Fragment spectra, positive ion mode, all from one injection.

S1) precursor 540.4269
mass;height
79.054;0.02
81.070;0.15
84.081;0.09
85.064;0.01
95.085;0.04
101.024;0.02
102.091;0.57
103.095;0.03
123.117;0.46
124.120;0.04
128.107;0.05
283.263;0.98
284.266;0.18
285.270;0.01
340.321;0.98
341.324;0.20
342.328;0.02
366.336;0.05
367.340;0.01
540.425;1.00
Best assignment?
C31H58NO6+; most likely C31H57NO6 as [M+H]+. No structure assigned. Class: Fatty Acyls. Observed at 13.8 min.
Structure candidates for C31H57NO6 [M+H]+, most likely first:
  CCCCCCCCCCCCCCCC(=O)OCCN1C(C)(C)CC(OC(=O)CCC(=O)O)CC1(C)C (in silico): 23%
  not listed: 77%
Annotated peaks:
  540.425 precursor
  366.336 C23H44NO2+
  340.321 C21H42NO2+
  283.263 C18H35O2+
  128.107 C7H14NO+
  123.117 C9H15+
  102.091 C5H12NO+
  95.085 C7H11+
  84.081 C5H10N+
  81.070 C6H9+

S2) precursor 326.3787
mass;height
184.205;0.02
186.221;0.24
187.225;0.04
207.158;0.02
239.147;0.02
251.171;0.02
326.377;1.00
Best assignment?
[M]+ of C22H48N: Didecyl-dimethylammonium, CCCCCCCCCC[N+](C)(C)CCCCCCCCCC, or an isomer much like it. Class: Organonitrogen compounds. Observed at 13.9 min.
Structure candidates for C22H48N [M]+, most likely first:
  Didecyl-dimethylammonium, CCCCCCCCCC[N+](C)(C)CCCCCCCCCC: 95%
  not listed: 5%
Annotated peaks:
  326.377 precursor
  186.221 C12H28N+
  184.205 C12H26N+

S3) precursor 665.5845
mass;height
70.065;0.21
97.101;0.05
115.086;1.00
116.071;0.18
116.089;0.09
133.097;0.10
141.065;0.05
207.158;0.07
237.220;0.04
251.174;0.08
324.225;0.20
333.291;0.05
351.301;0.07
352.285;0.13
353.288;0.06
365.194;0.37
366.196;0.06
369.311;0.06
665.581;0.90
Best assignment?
C40H77N2O5+; most likely C40H76N2O5 as [M+H]+. No structure assigned. Class: Carboxylic acids and derivatives. Observed at 14.3 min.
Structure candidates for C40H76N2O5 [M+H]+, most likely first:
  CCCCCCCCCCCCCC(CC(=O)NC(CCCN)C(=O)O)OC(=O)CCCCCCCCCC1CC1CCCCCC: 47%
  CCCCCCCCCC=CCCCCCCCC(=O)OC(CCCCCCCC)CCCCCCC(=O)NC(CCCN)C(=O)O: 12%
  CCCCCCC=CCCCCCCCC(=O)OC(CCCCCCCCCC)CCCCCCCC(=O)NC(CCCN)C(=O)O: 3%
  not listed: 38%
Annotated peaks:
  665.581 precursor
  369.311 C21H41N2O3+
  352.285 C21H38NO3+
  351.301 C21H39N2O2+
  333.291 C21H37N2O+
  251.174 C14H23N2O2+
  207.158 C10H23O4+
  141.065 C6H9N2O2+
  133.097 C5H13N2O2+
  116.071 C5H10NO2+
  115.086 C5H11N2O+
  97.101 C7H13+
  70.065 C4H8N+

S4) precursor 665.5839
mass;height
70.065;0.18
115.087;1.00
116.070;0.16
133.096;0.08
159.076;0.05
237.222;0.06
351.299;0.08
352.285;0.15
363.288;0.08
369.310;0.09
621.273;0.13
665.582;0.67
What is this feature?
C40H77N2O5+; most likely C40H76N2O5 as [M+H]+. No structure assigned. Observed at 13.9 min.
Structure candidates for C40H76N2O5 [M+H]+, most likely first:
  CCCCCCCCCCCCCC(CC(=O)NC(CCCN)C(=O)O)OC(=O)CCCCCCCCCC1CC1CCCCCC: 47%
  CCCCCCCCCC=CCCCCCCCC(=O)OC(CCCCCCCC)CCCCCCC(=O)NC(CCCN)C(=O)O: 12%
  CCCCCCC=CCCCCCCCC(=O)OC(CCCCCCCCCC)CCCCCCCC(=O)NC(CCCN)C(=O)O: 3%
  not listed: 38%
Annotated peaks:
  665.582 precursor
  369.310 C21H41N2O3+
  363.288 C23H39O3+
  352.285 C21H38NO3+
  351.299 C21H39N2O2+
  159.076 C6H11N2O3+
  133.096 C5H13N2O2+
  116.070 C5H10NO2+
  115.087 C5H11N2O+
  70.065 C4H8N+

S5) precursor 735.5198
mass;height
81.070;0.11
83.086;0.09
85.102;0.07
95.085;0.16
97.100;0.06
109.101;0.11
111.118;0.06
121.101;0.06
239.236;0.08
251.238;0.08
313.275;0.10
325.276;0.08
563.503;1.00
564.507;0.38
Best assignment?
C39H76O10P+; most likely C39H75O10P as [M+H]+. No structure assigned. Class: Glycerophospholipids. Observed at 14.9 min.
Annotated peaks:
  563.503 C36H67O4+
  239.236 C16H31O+
  121.101 C9H13+
  109.101 C8H13+
  97.100 C7H13+
  95.085 C7H11+
  85.102 C6H13+
  83.086 C6H11+
  81.070 C6H9+

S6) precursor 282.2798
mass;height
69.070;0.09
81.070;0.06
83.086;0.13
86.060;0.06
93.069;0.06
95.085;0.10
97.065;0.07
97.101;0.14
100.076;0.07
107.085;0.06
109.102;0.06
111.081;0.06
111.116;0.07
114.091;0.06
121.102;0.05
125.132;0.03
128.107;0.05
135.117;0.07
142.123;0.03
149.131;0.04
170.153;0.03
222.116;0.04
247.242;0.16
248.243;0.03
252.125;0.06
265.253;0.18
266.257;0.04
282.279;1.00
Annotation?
Lipid FA 18:1 amide (C18H35NO, [M+H]+), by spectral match. Class: fatty acid amide. Observed at 14.8 min.
Annotated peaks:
  282.279 precursor
  265.253 C18H33O+ (NH3 lost)
  247.242 C18H31+ (H2O + NH3 lost)
  170.153 C10H20NO+
  149.131 C11H17+
  142.123 C8H16NO+
  135.117 C10H15+
  128.107 C7H14NO+
  125.132 C9H17+
  121.102 C9H13+
  114.091 C6H12NO+
  111.116 C8H15+
  111.081 C7H11O+
  109.102 C8H13+
  107.085 C8H11+
  100.076 C5H10NO+
  97.101 C7H13+
  97.065 C6H9O+
  95.085 C7H11+
  93.069 C7H9+
  86.060 C4H8NO+
  83.086 C6H11+
  81.070 C6H9+

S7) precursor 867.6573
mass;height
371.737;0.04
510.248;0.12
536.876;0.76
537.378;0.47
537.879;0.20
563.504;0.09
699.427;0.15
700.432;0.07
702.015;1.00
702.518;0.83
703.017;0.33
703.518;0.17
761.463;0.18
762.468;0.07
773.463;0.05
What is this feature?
Unknown. Observed at 14.7 min.

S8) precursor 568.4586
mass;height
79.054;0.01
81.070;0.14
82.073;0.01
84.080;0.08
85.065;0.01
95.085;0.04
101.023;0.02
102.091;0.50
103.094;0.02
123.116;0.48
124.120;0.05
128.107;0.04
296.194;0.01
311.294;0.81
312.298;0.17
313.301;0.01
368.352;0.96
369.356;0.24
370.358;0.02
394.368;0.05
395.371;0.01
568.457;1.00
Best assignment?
C33H62NO6+; most likely C33H61NO6 as [M+H]+. No structure assigned. Class: Fatty Acyls. Observed at 15.2 min.
Structure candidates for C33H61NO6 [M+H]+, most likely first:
  CCCCCCCCCCCCCCCCCC(=O)OCCN1C(C)(C)CC(OC(=O)CCC(=O)O)CC1(C)C (in silico): 22%
  not listed: 78%
Annotated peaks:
  568.457 precursor
  394.368 C25H48NO2+
  368.352 C23H46NO2+
  311.294 C20H39O2+
  128.107 C7H14NO+
  123.116 C9H15+
  102.091 C5H12NO+
  84.080 C5H10N+
  81.070 C6H9+

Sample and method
Organism: Burkholderia
Acquired on: impact
Run details: extract: ethyl acetate; strain: Burkholderia cenocepacia K56-2; medium: LB; genotype: wild type
Project: Burkholderia trimethoprim LB
Keywords: Burkholderia, Trimethoprim
Repository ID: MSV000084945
